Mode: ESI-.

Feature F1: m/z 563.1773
strong (>30%): 59.0139 [C2H3O2-] 135.0454 [C8H7O2-] 176.0119 190.0273 [C10H6O4-•] 191.0355 [C10H7O4-] 195.0665 [C10H11O4-] 205.0508 [C11H9O4-] 367.1036 [C17H19O9-] 563.1765 [C27H31O13- (precursor)]
medium (5-30%): 71.0139 [C3H3O2-] 73.0294 [C3H5O2-] 121.0297 [C7H5O2-] 123.0453 [C7H7O2-] 133.0297 [C8H5O2-] 134.0378 136.0533 [C8H8O2-•] 149.0245 [C8H5O3-] 150.0320 160.0170 161.0247 [C9H5O3-] 164.0486 [C9H8O3-•] 175.0040 175.0399 [C10H7O3-] 209.0456 [C10H9O5-] 223.0607 [C11H11O5-] 235.0619 [C12H11O5-] 353.0881 [C16H17O9-] 503.3242
Annotation: Composition C27H31O13-; not identified further. Energy setting: 27.5.

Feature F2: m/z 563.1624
strong (>30%): 125.0246 [C6H5O3-] 149.9960 168.0066 [C7H4O5-•] 563.1620 [C23H31O16- (precursor)]
medium (5-30%): 123.0090 124.0167 [C6H4O3-•] 135.0455 [C8H7O2-]
weak (<5%): 59.0139 [C2H3O2-] 71.0138 89.0246 133.0295 151.0035 161.0249 [C9H5O3-] 167.0355 169.0142 [C7H5O5-] 179.0355 269.0659 431.1182
Annotation: Best ion formula, uncertain: C23H31O16-. Energy setting: 27.5.

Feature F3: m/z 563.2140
strong (>30%): 59.0139 [C2H3O2-] 175.0402 [C10H7O3-] 387.1663 [C18H27O9-] 563.2134 [C28H35O12- (precursor)]
medium (5-30%): 71.0139 [C3H3O2-] 89.0245 [C3H5O3-] 101.0246 [C4H5O3-] 132.0219 134.0375 [C8H6O2-•] 160.0167 161.0247 [C9H5O3-] 193.0507 [C10H9O4-] 207.1028 [C12H15O3-]
weak (<5%): 85.0296 113.0245 119.0352 133.0297 [C8H5O2-] 163.1132 [C11H15O-] 191.0713 235.0613 [C12H11O5-] 388.1701 531.1871
Annotation: Composition C28H35O12-; not identified further. Likely class: Fatty Acyls. Energy setting: 27.5.
